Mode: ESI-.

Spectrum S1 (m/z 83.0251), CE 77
dominant [>70%]:
83.0252 [precursor]
minor [10-30%]:
41.0146
trace [<10%]:
40.0068 / 40.0193 [C2H2N-] / 41.9986 [CNO-] / 65.0145 [C3HN2-] / 65.9988 [C3NO-] / 68.0018 [C2N2O-•]
Annotation: Likely formula C3H4N2O ([M-H]-, ion C3H3N2O-). Estimated probability 0.98. Eluted at 13 s.
Possible structures for C3H4N2O [M-H]- (probability): N-cyanoacetamide, CC(=O)NC#N, p=0.25; none of these, p=0.75

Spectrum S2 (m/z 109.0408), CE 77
dominant [>70%]:
67.0303 [C3H3N2-] / 109.0410 [precursor]
major [30-70%]:
82.0300 [C4H4NO-]
minor [10-30%]:
50.0037 [C3N-] / 58.0300
trace [<10%]:
40.0193 [C2H2N-] / 41.9987 [CNO-] / 60.0116 / 65.0146 [C3HN2-] / 86.0252
Annotation: Likely formula C5H6N2O ([M-H]-, ion C5H5N2O-). Estimated probability 0.99. Eluted at 13 s.
Possible structures for C5H6N2O [M-H]- (probability): N-[(Z)-2-cyanoethenyl]acetamide, CC(=O)NC=CC#N, p=0.31; N-(1-cyanoethenyl)acetamide, C=C(C#N)NC(C)=O, p=0.08; none of these, p=0.61

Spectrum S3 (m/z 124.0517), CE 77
dominant [>70%]:
41.0146
major [30-70%]:
82.0410 [C3H4N3-]
minor [10-30%]:
66.0100 / 82.0300 [C4H4NO-] / 124.0520 [precursor]
trace [<10%]:
41.9986 [CNO-] / 47.9034 / 65.0147 [C3HN2-]
Annotation: Likely formula C5H7N3O ([M-H]-, ion C5H6N3O-). Estimated probability 0.99. Eluted at 14 s.
Possible structures for C5H7N3O [M-H]- (probability): CC1=NC(=N)NC(=O)C1 (in silico), p=0.06; 6-amino-2-imino-3H-pyridin-4-ol, N=C1CC(O)=CC(N)=N1, p=0.04; none of these, p=0.90

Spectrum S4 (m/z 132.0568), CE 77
dominant [>70%]:
67.0304 [C3H3N2-] / 91.0303 [C5H3N2-] / 132.0567 [precursor]
major [30-70%]:
40.0193 [C2H2N-] / 65.0147 [C3HN2-]
minor [10-30%]:
50.0038 [C3N-] / 63.0504 / 69.9783 / 81.0458 / 105.0459 [C6H5N2-]
Annotation: Ion formula C7H6N3-; adduct and structure open. Estimated probability 1.00. Eluted at 14 s.

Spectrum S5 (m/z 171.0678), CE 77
dominant [>70%]:
65.0148 [C3HN2-] / 171.0681 [precursor]
major [30-70%]:
69.9534 / 89.0146
minor [10-30%]:
105.0461 [C6H5N2-]
Annotation: Ion formula C9H7N4-; adduct and structure open. Estimated probability 0.98. Eluted at 14 s.

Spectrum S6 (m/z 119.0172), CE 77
dominant [>70%]:
119.0171 [precursor]
major [30-70%]:
76.9702 [CHO2S-]
minor [10-30%]:
60.9754 [CHOS-]
trace [<10%]:
59.9673 / 68.9560 / 92.0145 / 94.9807 / 101.0065 [C4H5OS-]
Annotation: Best ion formula, uncertain: C4H7O2S-. Likely class: Sulfonyls. Estimated probability 0.51. Eluted at 15 s.

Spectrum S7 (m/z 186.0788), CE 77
dominant [>70%]:
121.0529 [C5H5N4-]
major [30-70%]:
47.9313 / 65.0145 [C3HN2-] / 144.0570 [C8H6N3-] / 159.0684 [C8H7N4-]
minor [10-30%]:
74.9930
Annotation: Likely formula C9H9N5 ([M-H]-, ion C9H8N5-). Estimated probability 0.91. Eluted at 15 s.

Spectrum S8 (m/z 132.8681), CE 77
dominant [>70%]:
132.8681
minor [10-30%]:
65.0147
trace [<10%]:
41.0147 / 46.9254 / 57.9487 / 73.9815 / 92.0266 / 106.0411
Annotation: No confident match or formula. Eluted at 15 s.

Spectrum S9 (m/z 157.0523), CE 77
dominant [>70%]:
157.0522 [precursor]
major [30-70%]:
59.0139 / 65.0147 [C3HN2-] / 130.0412 [C7H4N3-]
minor [10-30%]:
64.0069 [C3N2-•] / 66.0105 / 91.0308 [C5H3N2-] / 115.0303 / 115.8818
Annotation: Likely formula C8H6N4 ([M-H]-, ion C8H5N4-). Estimated probability 0.91. Eluted at 15 s.
Possible structures for C8H6N4 [M-H]- (probability): [3-(cyanoamino)phenyl]cyanamide, N#CNc1cccc(NC#N)c1, p=0.03; [2-(cyanoamino)phenyl]cyanamide, N#CNc1ccccc1NC#N, p=0.03; quinoxaline-2,3-diimine, N=C1N=c2ccccc2=NC1=N, p=0.03; [4-(cyanoamino)phenyl]cyanamide, N#CNc1ccc(NC#N)cc1, p=0.03; none of these, p=0.88

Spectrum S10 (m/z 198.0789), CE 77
dominant [>70%]:
65.0147 [C3HN2-] / 171.0678 [C9H7N4-]
major [30-70%]:
90.9110 / 110.9343 / 150.1658 / 155.0724 / 157.0522 [C8H5N4-] / 164.9444
Annotation: Ion formula C10H8N5-; adduct and structure open. Estimated probability 0.91. Eluted at 16 s.
Possible structures for C10H9N5 [M-H]- (probability): N-(1H-imidazol-2-yl)-3H-benzimidazol-5-amine, c1c[nH]c(Nc2ccc3nc[nH]c3c2)n1, p=0.14; N-(1H-pyrazol-5-yl)-1H-pyrrolo[2,3-b]pyridin-4-amine, c1cc(Nc2ccnc3[nH]ccc23)[nH]n1, p=0.03; none of these, p=0.83

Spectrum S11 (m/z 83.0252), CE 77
dominant [>70%]:
83.0252 [precursor]
major [30-70%]:
41.0146
minor [10-30%]:
41.9986 [CNO-]
trace [<10%]:
40.0067 / 40.0192 [C2H2N-] / 65.0146 [C3HN2-] / 68.0019 [C2N2O-•]
Annotation: Ion formula C3H3N2O-; adduct and structure open. Estimated probability 1.00. Eluted at 17 s.

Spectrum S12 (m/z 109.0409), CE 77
dominant [>70%]:
67.0303 [C3H3N2-] / 109.0410 [precursor]
minor [10-30%]:
50.0037 [C3N-] / 58.0299 / 82.0299 [C4H4NO-]
trace [<10%]:
40.0192 [C2H2N-] / 41.9986 [CNO-] / 65.0147 [C3HN2-] / 68.0143
Annotation: Likely formula C5H6N2O ([M-H]-, ion C5H5N2O-). Estimated probability 0.99. Eluted at 17 s.
Possible structures for C5H6N2O [M-H]- (probability): N-[(Z)-2-cyanoethenyl]acetamide, CC(=O)NC=CC#N, p=0.31; N-(1-cyanoethenyl)acetamide, C=C(C#N)NC(C)=O, p=0.08; none of these, p=0.61

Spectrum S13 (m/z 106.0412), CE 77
dominant [>70%]:
41.0146 / 106.0413 [precursor]
trace [<10%]:
64.0068 / 64.0193 [C4H2N-] / 65.0146 [C3HN2-]
Annotation: Likely formula C5H5N3 ([M-H]-, ion C5H4N3-). Estimated probability 0.90. Eluted at 17 s.
Possible structures for C5H5N3 [M-H]- (probability): 5-ethynyl-1H-imidazol-2-amine, C#Cc1cnc(N)[nH]1, p=0.06; CC(CC#N)=NC#N (in silico), p=0.04; none of these, p=0.90

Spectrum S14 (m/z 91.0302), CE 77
dominant [>70%]:
91.0303 [precursor]
major [30-70%]:
50.0038 [C3N-]
minor [10-30%]:
40.0194 / 64.0195 [C4H2N-]
trace [<10%]:
64.0070 [C3N2-•] / 65.0148 [C3HN2-]
Annotation: Ion formula C5H3N2-; adduct and structure open. Estimated probability 1.00. Eluted at 17 s.

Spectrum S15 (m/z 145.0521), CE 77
dominant [>70%]:
118.0413 [C6H4N3-]
major [30-70%]:
145.0521 [precursor]
minor [10-30%]:
77.0148 [C4HN2-]
trace [<10%]:
44.9474 / 50.0040 [C3N-] / 64.0196 [C4H2N-] / 65.0146 [C3HN2-]
Annotation: Likely formula C7H6N4 ([M-H]-, ion C7H5N4-). Estimated probability 0.99. Eluted at 17 s.

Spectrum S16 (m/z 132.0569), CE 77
dominant [>70%]:
65.0147 [C3HN2-] / 67.0304 [C3H3N2-] / 91.0304 [C5H3N2-] / 132.0571 [precursor]
major [30-70%]:
40.0193 [C2H2N-] / 50.0039 [C3N-] / 105.0456 [C6H5N2-]
minor [10-30%]:
81.0461
Annotation: Ion formula C7H6N3-; adduct and structure open. Estimated probability 1.00. Eluted at 17 s.

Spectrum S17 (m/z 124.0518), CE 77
dominant [>70%]:
41.0146
major [30-70%]:
82.0414 [C3H4N3-] / 124.0518 [precursor]
minor [10-30%]:
41.9985 [CNO-] / 65.0146 [C3HN2-] / 66.0101 / 82.0301 [C4H4NO-]
Annotation: Ion formula C5H6N3O-; adduct and structure open. Estimated probability 1.00. Eluted at 17 s.

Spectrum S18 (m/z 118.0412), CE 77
dominant [>70%]:
118.0411 [precursor]
major [30-70%]:
91.0305 [C5H3N2-]
minor [10-30%]:
47.9904 / 52.0192 [C3H2N-] / 64.0195 [C4H2N-] / 65.0146 [C3HN2-] / 77.0147 [C4HN2-] / 100.9263
Annotation: Likely formula C6H5N3 ([M-H]-, ion C6H4N3-). Estimated probability 0.96. Eluted at 18 s.
Possible structures for C6H5N3 [M-H]- (probability): 5H-pyrrolo[2,3-b]pyrazine, c1cnc2[nH]ccc2n1, p=0.07; propane-1,1,3-tricarbonitrile, N#CCCC(C#N)C#N, p=0.05; Pyrazolopyrimidine, c1cnc2ccnn2c1, p=0.03; none of these, p=0.85

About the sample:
Species: Escherichia coli
Instrument: Thermo Orbitrap Exploris 240
Preparation in this study: Cells quenched, chloroform/methanol/water extraction with freeze-thaw, methanol precipitation, HILIC (Z-HILIC) Vanquish UHPLC on Orbitrap Exploris 240, positive and negative ESI, data-dependent MS/MS.
Dose: 4x MIC
Material: bacterial cell pellet
Strain: clinical isolate
Time: 4 h
Title: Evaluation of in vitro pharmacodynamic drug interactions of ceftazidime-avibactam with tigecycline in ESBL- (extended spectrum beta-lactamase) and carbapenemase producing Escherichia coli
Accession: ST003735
